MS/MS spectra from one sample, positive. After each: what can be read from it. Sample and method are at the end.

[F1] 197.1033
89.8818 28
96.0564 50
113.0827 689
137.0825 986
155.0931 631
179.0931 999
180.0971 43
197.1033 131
Likely formula C8H12N4O2 ([M+H]+, ion C8H13N4O2+). Observed at 1029 s.
Annotated peaks: 96.0564 = C4H6N3+; 113.0827 = C4H9N4+; 137.0825 = C6H9N4+; 155.0931 = C6H11N4O+; 179.0931 = C8H11N4O+; 197.1033 = C8H13N4O2+ (precursor)

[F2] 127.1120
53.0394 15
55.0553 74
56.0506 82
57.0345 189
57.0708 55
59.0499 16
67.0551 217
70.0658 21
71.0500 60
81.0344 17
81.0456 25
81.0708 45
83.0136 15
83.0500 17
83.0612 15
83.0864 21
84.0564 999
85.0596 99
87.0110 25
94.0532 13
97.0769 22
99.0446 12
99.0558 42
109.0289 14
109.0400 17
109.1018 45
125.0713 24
The ion is C8H15O+. Observed at 1030 s.
Annotated peaks: 55.0553 = C4H7+; 57.0345 = C3H5O+; 57.0708 = C4H9+; 67.0551 = C5H7+; 71.0500 = C4H7O+; 81.0708 = C6H9+; 109.1018 = C8H13+

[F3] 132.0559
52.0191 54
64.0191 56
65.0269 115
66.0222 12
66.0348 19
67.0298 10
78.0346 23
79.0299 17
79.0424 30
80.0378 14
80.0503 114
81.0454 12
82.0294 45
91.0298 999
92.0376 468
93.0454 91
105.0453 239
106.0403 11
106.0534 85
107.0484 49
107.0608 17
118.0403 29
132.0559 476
The ion is C7H6N3+. Observed at 1031 s.
Annotated peaks: 52.0191 = C3H2N+; 64.0191 = C4H2N+; 65.0269 = C4H3N+•; 91.0298 = C5H3N2+; 92.0376 = C5H4N2+•; 93.0454 = C5H5N2+; 105.0453 = C6H5N2+; 132.0559 = C7H6N3+ (precursor)

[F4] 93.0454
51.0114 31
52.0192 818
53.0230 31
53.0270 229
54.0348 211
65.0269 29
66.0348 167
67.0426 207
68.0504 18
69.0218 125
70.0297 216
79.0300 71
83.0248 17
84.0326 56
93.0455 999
The ion is C5H5N2+. Observed at 1032 s.
Annotated peaks: 52.0192 = C3H2N+; 54.0348 = C3H4N+; 66.0348 = C4H4N+; 79.0300 = C4H3N2+; 93.0455 = C5H5N2+ (precursor)

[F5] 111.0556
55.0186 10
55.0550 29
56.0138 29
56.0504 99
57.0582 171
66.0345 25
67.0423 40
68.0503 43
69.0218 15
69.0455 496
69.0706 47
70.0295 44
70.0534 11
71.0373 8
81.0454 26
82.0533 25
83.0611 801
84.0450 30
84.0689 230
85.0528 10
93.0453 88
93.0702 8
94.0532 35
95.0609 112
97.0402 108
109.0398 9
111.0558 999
The ion is C5H7N2O+. Observed at 1046 s.
Structure candidates, most likely first: 1-methylpyrimidin-1-ium-5-ol, C[n+]1cncc(O)c1 as [M]+ (8%); 4-methyl-1H-pyrazin-4-ium-2-one, C[n+]1ccnc([O-])c1 as [M]+ (5%); other (87%)
Annotated peaks: 56.0504 = C3H6N+; 68.0503 = C4H6N+; 69.0455 = C3H5N2+; 70.0295 = C3H4NO+; 83.0611 = C4H7N2+; 93.0453 = C5H5N2+; 97.0402 = C4H5N2O+; 111.0558 = C5H7N2O+ (precursor)

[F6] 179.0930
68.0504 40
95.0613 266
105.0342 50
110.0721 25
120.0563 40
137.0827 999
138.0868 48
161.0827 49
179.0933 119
The ion is C8H11N4O+. Observed at 1049 s.
Annotated peaks: 95.0613 = C5H7N2+; 137.0827 = C6H9N4+; 161.0827 = C8H9N4+; 179.0933 = C8H11N4O+ (precursor)

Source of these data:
Organism or sample type: Equus caballus
Sample: method: dd-MS2 acquisition; material: blood plasma; health: equine metabolic syndrome
Title: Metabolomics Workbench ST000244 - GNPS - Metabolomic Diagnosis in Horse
Keywords: Metabolomics Workbench, ST000244, comparison
